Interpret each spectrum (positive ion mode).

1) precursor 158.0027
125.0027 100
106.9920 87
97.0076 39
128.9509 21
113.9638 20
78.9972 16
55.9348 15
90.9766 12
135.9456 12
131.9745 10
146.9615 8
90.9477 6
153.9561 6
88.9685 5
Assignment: No annotation. It comes off at 198 s.

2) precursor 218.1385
141.0913 100 C8H13O2+ (C2H7NO2 lost)
113.0962 84 C7H13O+
201.1124 29 C10H17O4+ (NH3 lost)
123.0806 22 C8H11O+ (C2H9NO3 lost)
82.9450 19
95.0854 13 C7H11+
176.9720 13
62.9821 12
142.0947 10
172.9524 7
81.0699 7 C6H9+
114.0995 7
90.9765 7
165.0912 6 C10H13O2+ (2 H2O + NH3 lost)
Assignment: Likely formula C10H16O4 ([M+NH4]+, ion C10H20NO4+). It comes off at 198 s.
Possible structures for C10H16O4 [M+NH4]+ (probability): [3-(2-methylpropyl)-5-oxooxolan-2-yl] acetate, CC(=O)OC1OC(=O)CC1CC(C)C 6%; [(2S,3S)-3-butyl-5-oxooxolan-2-yl] acetate, CCCCC1CC(=O)OC1OC(C)=O 5%; [(2S,3R)-3-butan-2-yl-5-oxooxolan-2-yl] acetate, CCC(C)C1CC(=O)OC1OC(C)=O 4%; methyl (2R,3R,4S)-2,3,4-trimethyl-6-oxooxane-2-carboxylate, COC(=O)C1(C)OC(=O)CC(C)C1C 3%; not listed 82%

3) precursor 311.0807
311.0806 100 C12H15N4O4S+ (precursor)
156.0767 79 C6H10N3O2+
156.0114 68 C6H6NO2S+
108.0444 36 C6H6NO+
245.1031 18 C12H13N4O2+ (H2O2S lost)
92.0494 17 C6H6N+
218.0228 12 C6H8N3O4S+ (C6H7N lost)
157.0799 6
155.0689 5
157.0148 4
230.0795 3
Assignment: [M+H]+, C12H14N4O4S, COc1cc(NS(=O)(=O)c2ccc(N)cc2)nc(OC)n1, Sulfadimethoxine [level 2] Alternative with the same formula: Sulfadoxine (COc1ncnc(NS(=O)(=O)c2ccc(N)cc2)c1OC). It comes off at 203 s.

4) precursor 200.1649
81.0700 100 C6H9+
128.9509 99
131.9745 96
95.0855 94 C7H11+
85.0649 54 C5H9O+
128.1435 47
147.1171 44 C11H15+ (2 H2O + NH3 lost)
146.9614 41
149.9850 40
158.9615 38
67.0545 34 C5H7+
135.9457 31
159.9691 30
165.1276 30 C11H17O+ (H2O + NH3 lost)
Assignment: Composition C11H22NO2+; not identified further. It comes off at 204 s.

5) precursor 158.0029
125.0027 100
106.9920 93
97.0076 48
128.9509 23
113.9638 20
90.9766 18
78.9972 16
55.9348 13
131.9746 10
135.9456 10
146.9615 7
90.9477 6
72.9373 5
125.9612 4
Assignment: Unassigned. It comes off at 209 s.

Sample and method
Sample origin: Homo sapiens
Mass spectrometer: Q Exactive
Preparation in this study: Stool extracts, untargeted LC-MS/MS on a Q Exactive, positive mode, 2 µL injection; samples run in two plates with blanks and QC mixes.
Clinical group: schizophrenia
Method: positive mode, Q Exactive
Material: stool
Dataset: Schizophrenia and aging study
MassIVE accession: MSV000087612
